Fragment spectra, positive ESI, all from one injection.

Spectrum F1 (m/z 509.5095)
223.054 8
253.267 28 C16H33N2+
254.251 98 C16H32NO+
271.278 61 C16H35N2O+
281.298 29 C18H37N2+
282.282 100 C18H36NO+
299.309 60 C18H39N2O+
453.128 5
509.510 8 C32H65N2O2+ (precursor)
Ion C32H65N2O2+, likely [M+H]+ of C32H64N2O2; structure open. Class: Fatty Acyls. Retention 62.6 min.
Candidates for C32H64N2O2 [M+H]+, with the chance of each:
  N-[2-(tetradecanoylamino)ethyl]hexadecanamide, CCCCCCCCCCCCCCCC(=O)NCCNC(=O)CCCCCCCCCCCCC (50%)
  none of these (50%)

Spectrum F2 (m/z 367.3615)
95.087 13 C7H11+
97.102 10 C7H13+
109.102 10 C8H13+
111.118 6 C8H15+
123.118 8 C9H15+
137.134 4 C10H17+
295.303 10 C20H39O+ (C4H8O lost)
313.314 74 C20H41O2+ (C4H6 lost)
367.361 100 C24H47O2+ (precursor)
Ion formula C24H47O2+; adduct and structure open. Class: Fatty Acyls. Retention 59.0 min.

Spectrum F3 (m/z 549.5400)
95.087 11 C7H11+
97.102 12 C7H13+
109.102 10 C8H13+
111.118 7 C8H15+
121.103 6 C9H13+
123.118 8 C9H15+
135.118 7 C10H15+
239.240 7 C16H31O+
247.245 10 C18H31+
256.267 100 C16H34NO+
265.256 15 C18H33O+
277.256 6 C19H33O+
282.282 55 C18H36NO+
294.282 60 C19H36NO+
311.309 17 C19H39N2O+
449.476 5 C31H61O+
532.515 17 C35H66NO2+ (NH3 lost)
549.543 24 C35H69N2O2+ (precursor)
Ion C35H69N2O2+, likely [M+H]+ of C35H68N2O2; structure open. Class: Fatty Acyls. Retention 66.4 min.
Candidates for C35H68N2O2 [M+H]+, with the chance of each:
  CCCCCCCCC=CCCCCCCCC(=O)NCNC(=O)CCCCCCCCCCCCCCC (in silico) (15%)
  none of these (85%)

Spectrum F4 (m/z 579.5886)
142.161 57 C9H20N+
172.172 13 C10H22NO+
184.172 26 C11H22NO+
296.298 11 C19H38NO+
310.314 10 C20H40NO+
313.325 69 C19H41N2O+
327.341 6 C20H43N2O+
450.436 100 C29H56NO2+
Ion C37H75N2O2+, likely [M+H]+ of C37H74N2O2; structure open. Class: Fatty Acyls. Retention 66.5 min.

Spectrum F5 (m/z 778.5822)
91.055 16 C7H7+
93.071 23 C7H9+
95.087 26 C7H11+
105.071 16 C8H9+
107.087 17 C8H11+
109.102 14 C8H13+
119.087 18 C9H11+
121.103 20 C9H13+
131.087 9 C10H11+
133.103 13 C10H13+
135.118 11 C10H15+
145.103 7 C11H13+
147.119 9 C11H15+
266.287 6 C18H36N+
292.303 29 C20H38N+
389.309 100 C25H41O3+
390.281 19
415.325 12 C27H43O3+
Ion formula C45H81NO7P+; adduct and structure open. Class: Glycerophospholipids. Retention 65.4 min.

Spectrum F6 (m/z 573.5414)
95.087 21 C7H11+
109.102 19 C8H13+
123.118 14 C9H15+
135.118 12 C10H15+
149.134 13 C11H17+
245.229 25 C18H29+
247.245 18 C18H31+
263.240 46 C18H31O+
265.256 29 C18H33O+
275.240 26 C19H31O+
280.267 28 C18H34NO+
282.282 100 C18H36NO+
292.267 97 C19H34NO+
294.282 53 C19H36NO+
309.294 22 C19H37N2O+
311.309 14 C19H39N2O+
556.515 48 C37H66NO2+ (NH3 lost)
573.542 88 C37H69N2O2+ (precursor)
Ion C37H69N2O2+, likely [M+H]+ of C37H68N2O2; structure open. Class: Fatty Acyls. Retention 65.2 min.
Candidates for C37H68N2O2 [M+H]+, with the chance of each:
  CCCCCC=CCC=CCCCCCCCC(=O)NCNC(=O)CCCCCCCC=CCCCCCCCC (in silico) (21%)
  none of these (79%)

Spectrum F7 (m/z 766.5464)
91.055 6 C7H7+
93.071 5 C7H9+
95.087 11 C7H11+
105.071 6 C8H9+
107.087 5 C8H11+
109.102 8 C8H13+
119.087 8 C9H11+
121.102 6 C9H13+
133.103 6 C10H13+
135.118 4 C10H15+
184.075 74 C5H15NO4P+
203.181 9 C15H23+
265.256 7 C18H33O+
330.282 5 C22H36NO+
339.293 46 C21H39O3+
625.525 100 C41H69O4+
Ion formula C43H77NO8P+; adduct and structure open. Class: Glycerophospholipids. Retention 62.7 min.

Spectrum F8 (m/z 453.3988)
95.087 52 C7H11+
97.102 37 C7H13+
109.102 40 C8H13+
111.118 20 C8H15+
121.103 28 C9H13+
123.118 31 C9H15+
125.098 18 C8H13O+
135.118 36 C10H15+
139.113 22 C9H15O+
149.134 24 C11H17+
153.129 20 C10H17O+
163.150 18 C12H19+
317.324 20 C23H41+
335.335 32 C23H43O+
345.319 41
363.330 100 C24H43O2+ (C4H10O2 lost)
399.351 57 C24H47O4+ (C4H6 lost)
453.398 42 C28H53O4+ (precursor)
Ion formula C28H53O4+; adduct and structure open. Retention 62.4 min.

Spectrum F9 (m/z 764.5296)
91.055 6 C7H7+
93.071 5 C7H9+
95.087 10 C7H11+
105.071 4 C8H9+
109.102 7 C8H13+
117.071 4 C9H9+
119.087 5 C9H11+
121.102 6 C9H13+
131.087 5 C10H11+
133.103 4 C10H13+
135.118 5 C10H15+
184.075 100 C5H15NO4P+
185.079 9
186.080 6
265.255 6 C18H33O+
337.277 9 C21H37O3+
339.293 25 C21H39O3+
623.510 47 C41H67O4+
Ion formula C43H75NO8P+; adduct and structure open. Class: Glycerophospholipids. Retention 61.1 min.

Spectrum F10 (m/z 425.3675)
95.087 83 C7H11+
97.102 48 C7H13+
109.102 62 C8H13+
111.118 29 C8H15+
121.103 56 C9H13+
123.118 41 C9H15+
125.097 29 C8H13O+
135.118 55 C10H15+
139.113 38 C9H15O+
149.134 44 C11H17+
153.129 33 C10H17O+
163.150 30 C12H19+
289.292 36 C21H37+
307.303 42 C21H39O+
317.287 49
335.298 100 C22H39O2+ (C4H10O2 lost)
371.320 66 C22H43O4+ (C4H6 lost)
425.367 28 C26H49O4+ (precursor)
Ion formula C26H49O4+; adduct and structure open. Retention 58.0 min.

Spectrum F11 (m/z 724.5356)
91.055 8 C7H7+
93.071 7 C7H9+
95.087 9 C7H11+
105.071 7 C8H9+
107.087 7 C8H11+
119.087 12 C9H11+
121.103 9 C9H13+
129.056 10 C6H9O3+
131.087 6 C10H11+
133.103 9 C10H13+
147.119 6 C11H15+
157.103 5 C12H13+
171.119 5 C13H15+
203.182 17 C15H23+
266.287 19 C18H36N+
269.230 8 C20H29+
361.278 100 C23H37O3+
364.265 30
Ion formula C41H75NO7P+; adduct and structure open. Class: Glycerophospholipids. Retention 57.8 min.

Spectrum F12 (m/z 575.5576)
95.087 6 C7H11+
97.102 6 C7H13+
109.102 5 C8H13+
111.118 5 C8H15+
121.103 4 C9H13+
135.118 6 C10H15+
149.134 4 C11H17+
247.245 15 C18H31+
265.256 28 C18H33O+
277.256 6 C19H33O+
282.282 100 C18H36NO+
294.282 65 C19H36NO+
311.309 18 C19H39N2O+
558.531 31 C37H68NO2+ (NH3 lost)
575.558 42 C37H71N2O2+ (precursor)
Ion C37H71N2O2+, likely [M+H]+ of C37H70N2O2; structure open. Retention 66.6 min.
Candidates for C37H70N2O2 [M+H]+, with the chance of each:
  N-[[[(E)-octadec-9-enoyl]amino]methyl]octadec-9-enamide, CCCCCCCCC=CCCCCCCCC(=O)NCNC(=O)CCCCCCCC=CCCCCCCCC (43%)
  none of these (57%)

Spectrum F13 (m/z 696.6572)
92.017 6
95.871 7
109.920 5
111.117 5 C8H15+
251.717 7
297.283 19 C19H37O2+
309.279 10 C20H37O2+
311.297 100 C20H39O2+
325.314 22 C21H41O2+
403.277 7
648.946 6
664.663 7
664.739 5
Ion formula C43H86NO5+; adduct and structure open. Retention 69.6 min.
Candidates, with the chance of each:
  2-hydroxyethyl-methyl-bis(2-octadecanoyloxyethyl)azanium, CCCCCCCCCCCCCCCCCC(=O)OCC[N+](C)(CCO)CCOC(=O)CCCCCCCCCCCCCCCCC as [M]+ (28%)
  CCCCCCCCCCCCCCCCCC(=O)OCCN(CCCO)CCOC(=O)CCCCCCCCCCCCCCCCC as [M+H]+ (6%)
  none of these (66%)

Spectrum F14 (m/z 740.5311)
91.055 37 C7H7+
93.071 23 C7H9+
95.087 55 C7H11+
97.102 12 C7H13+
105.071 26 C8H9+
107.087 14 C8H11+
109.102 35 C8H13+
117.071 12 C9H9+
119.087 39 C9H11+
121.102 13 C9H13+
123.118 16 C9H15+
131.087 14 C10H11+
133.103 26 C10H13+
184.075 51 C5H15NO4P+
203.181 24 C15H23+
313.277 100 C19H37O3+
330.282 22 C22H36NO+
599.509 33 C39H67O4+
Ion formula C41H75NO8P+; adduct and structure open. Class: Glycerophospholipids. Retention 62.2 min.

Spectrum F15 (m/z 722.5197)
91.055 13 C7H7+
93.071 13 C7H9+
95.087 13 C7H11+
105.071 11 C8H9+
107.087 12 C8H11+
117.071 10 C9H9+
119.087 17 C9H11+
121.102 11 C9H13+
129.056 15 C6H9O3+
131.087 16 C10H11+
133.102 12 C10H13+
145.103 10 C11H13+
184.075 49 C5H15NO4P+
185.079 10
266.287 21 C18H36N+
359.262 100 C23H35O3+
361.277 30 C23H37O3+
364.265 29
Ion formula C41H73NO7P+; adduct and structure open. Class: Glycerophospholipids. Retention 62.0 min.

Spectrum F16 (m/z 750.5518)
95.086 5 C7H11+
119.087 6 C9H11+
121.103 4 C9H13+
133.102 4 C10H13+
184.075 100 C5H15NO4P+
185.079 5
292.303 6 C20H38N+
361.278 24 C23H37O3+
364.265 6
387.293 32 C25H39O3+
390.281 8
Precursor ion composition C43H77NO7P+; no structure assigned. Retention 60.7 min.

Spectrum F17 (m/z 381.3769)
95.087 45 C7H11+
97.102 28 C7H13+
103.077 11 C5H11O2+
109.102 35 C8H13+
111.118 17 C8H15+
121.103 7 C9H13+
123.118 19 C9H15+
125.098 6 C8H13O+
125.134 6 C9H17+
135.118 8 C10H15+
137.134 9 C10H17+
139.113 8 C9H15O+
149.134 7 C11H17+
153.129 6 C10H17O+
163.150 7 C12H19+
309.319 7 C21H41O+ (C4H8O lost)
327.329 100 C21H43O2+ (C4H6 lost)
381.375 61 C25H49O2+ (precursor)
Ion formula C25H49O2+; adduct and structure open. Class: Fatty Acyls. Retention 61.0 min.
Candidates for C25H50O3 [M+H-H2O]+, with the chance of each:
  2-hydroxybutyl henicosanoate, CCCCCCCCCCCCCCCCCCCCC(=O)OCC(O)CC (9%)
  none of these (91%)

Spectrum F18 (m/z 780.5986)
93.071 7 C7H9+
95.087 11 C7H11+
105.071 5 C8H9+
107.087 6 C8H11+
109.102 7 C8H13+
121.102 10 C9H13+
135.118 5 C10H15+
184.075 17 C5H15NO4P+
264.271 13 C18H34N+
265.275 9
266.288 10 C18H36N+
364.265 17
389.309 21 C25H41O3+
391.324 13 C25H43O3+
392.297 4
417.341 100 C27H45O3+
Ion formula C45H83NO7P+; adduct and structure open. Class: Glycerophospholipids. Retention 66.9 min.

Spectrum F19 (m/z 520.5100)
252.272 14 C17H34N+
264.272 100 C18H34N+
282.283 22 C18H36NO+
Fragments are those of a ceramide. Mass fits Cer 18:1;O2/16:0, C34H67NO3, as [M+H-H2O]+. Double-bond positions are not determined. Retention 63.9 min.

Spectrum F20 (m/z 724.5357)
93.071 5 C7H9+
95.087 8 C7H11+
105.071 6 C8H9+
107.087 7 C8H11+
119.087 10 C9H11+
121.102 8 C9H13+
129.056 7 C6H9O3+
131.087 6 C10H11+
133.103 7 C10H13+
135.118 5 C10H15+
147.118 5 C11H15+
184.075 9 C5H15NO4P+
203.181 10 C15H23+
266.287 15 C18H36N+
269.230 5 C20H29+
361.278 100 C23H37O3+
364.265 26
389.309 14 C25H41O3+
Ion formula C41H75NO7P+; adduct and structure open. Class: Glycerophospholipids. Retention 63.1 min.

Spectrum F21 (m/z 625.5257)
91.055 35 C7H7+
93.071 31 C7H9+
95.087 71 C7H11+
97.102 22 C7H13+
105.071 29 C8H9+
107.087 23 C8H11+
109.102 42 C8H13+
117.071 18 C9H9+
119.087 41 C9H11+
121.103 32 C9H13+
123.118 18 C9H15+
131.087 26 C10H11+
133.103 31 C10H13+
135.118 23 C10H15+
203.182 22 C15H23+
265.256 18 C18H33O+
339.293 91 C21H39O3+
625.526 100 C41H69O4+ (precursor)
Ion C41H69O4+, likely [M+H-H2O]+ of C41H70O5; structure open. Class: Glycerolipids. Retention 57.4 min.

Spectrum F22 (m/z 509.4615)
95.087 23 C7H11+
97.102 20 C7H13+
109.102 23 C8H13+
123.118 18 C9H15+
135.118 13 C10H15+
223.054 50
254.251 23
271.277 13
279.118 15
282.282 23
391.398 19 C27H51O+
401.382 28
417.377 17
419.393 100 C28H51O2+ (C4H10O2 lost)
453.128 34
455.415 45 C28H55O4+ (C4H6 lost)
491.451 12 C32H59O3+ (H2O lost)
509.468 76
Ion formula C32H61O4+; adduct and structure open. Retention 68.1 min.

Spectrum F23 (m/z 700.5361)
93.071 8 C7H9+
95.087 24 C7H11+
97.102 9 C7H13+
105.002 23
107.087 5 C8H11+
109.102 15 C8H13+
121.103 8 C9H13+
123.118 9 C9H15+
133.102 6 C10H13+
135.118 8 C10H15+
161.134 5 C12H17+
263.239 4 C18H31O+
266.287 33 C18H36N+
311.261 16 C19H35O3+
313.277 5 C19H37O3+
337.277 100 C21H37O3+
364.265 15
Ion formula C39H75NO7P+; adduct and structure open. Class: Glycerophospholipids. Retention 64.0 min.

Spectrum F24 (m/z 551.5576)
142.160 100 C9H20N+
172.171 24 C10H22NO+
184.171 45 C11H22NO+
282.282 5 C18H36NO+
296.298 5 C19H38NO+
313.325 86 C19H41N2O+
368.392 5 C24H50NO+
422.404 93 C27H52NO2+
495.272 5
Ion C35H71N2O2+, likely [M+H]+ of C35H70N2O2; structure open. Class: Fatty Acyls. Retention 64.5 min.

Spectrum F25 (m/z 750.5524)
91.055 12 C7H7+
93.071 13 C7H9+
95.087 14 C7H11+
105.071 10 C8H9+
107.087 12 C8H11+
119.087 15 C9H11+
121.103 11 C9H13+
129.056 9 C6H9O3+
131.087 9 C10H11+
133.103 11 C10H13+
184.075 8 C5H15NO4P+
203.181 12 C15H23+
266.287 11 C18H36N+
292.303 12 C20H38N+
361.278 62 C23H37O3+
364.265 17
387.294 100 C25H39O3+
390.281 19
Ion formula C43H77NO7P+; adduct and structure open. Class: Glycerophospholipids. Retention 56.8 min.

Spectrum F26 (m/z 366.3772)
95.087 10 C7H11+
97.102 18 C7H13+
100.077 6 C5H10NO+
100.113 10 C6H14N+
109.102 10 C8H13+
111.118 13 C8H15+
114.093 12 C6H12NO+
121.103 7 C9H13+
123.118 7 C9H15+
128.108 10 C7H14NO+
128.145 7 C8H18N+
135.118 10 C10H15+
142.124 7 C8H16NO+
149.134 9 C11H17+
163.150 7 C12H19+
331.340 26 C24H43+ (H2O + NH3 lost)
349.350 30 C24H45O+ (NH3 lost)
366.377 100 C24H48NO+ (precursor)
Ion C24H48NO+, likely [M+H]+ of C24H47NO; structure open. Class: Fatty Acyls. Retention 57.7 min.

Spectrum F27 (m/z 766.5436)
95.087 6 C7H11+
119.087 5 C9H11+
184.075 100 C5H15NO4P+
339.293 17 C21H39O3+
625.525 42 C41H69O4+
Ion formula C43H77NO8P+; adduct and structure open. Class: Glycerophospholipids. Retention 56.6 min.

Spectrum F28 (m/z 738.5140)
95.087 7 C7H11+
109.102 4 C8H13+
119.087 4 C9H11+
131.087 5 C10H11+
184.075 100 C5H15NO4P+
239.239 4 C16H31O+
313.277 32 C19H37O3+
597.494 41 C39H65O4+
Ion formula C41H73NO8P+; adduct and structure open. Class: Glycerophospholipids. Retention 60.7 min.

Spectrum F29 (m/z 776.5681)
91.055 54 C7H7+
93.071 61 C7H9+
95.087 58 C7H11+
105.071 40 C8H9+
107.087 39 C8H11+
109.102 24 C8H13+
117.071 29 C9H9+
119.087 48 C9H11+
121.102 36 C9H13+
131.087 33 C10H11+
133.103 32 C10H13+
145.103 21 C11H13+
147.119 20 C11H15+
184.075 98 C5H15NO4P+
266.287 27 C18H36N+
292.303 50 C20H38N+
387.294 100 C25H39O3+
390.281 26
Ion formula C45H79NO7P+; adduct and structure open. Class: Glycerophospholipids. Retention 64.5 min.

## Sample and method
Organism or sample type: Mus musculus
Instrument: LTQ Orbitrap Velos
Preparation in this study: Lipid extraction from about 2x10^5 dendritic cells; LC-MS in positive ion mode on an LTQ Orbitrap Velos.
Time: 12 h
Method: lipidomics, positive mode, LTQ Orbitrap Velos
Material: dendritic cells
Treatment: West Nile virus wild type (WNV-NY)
Dataset: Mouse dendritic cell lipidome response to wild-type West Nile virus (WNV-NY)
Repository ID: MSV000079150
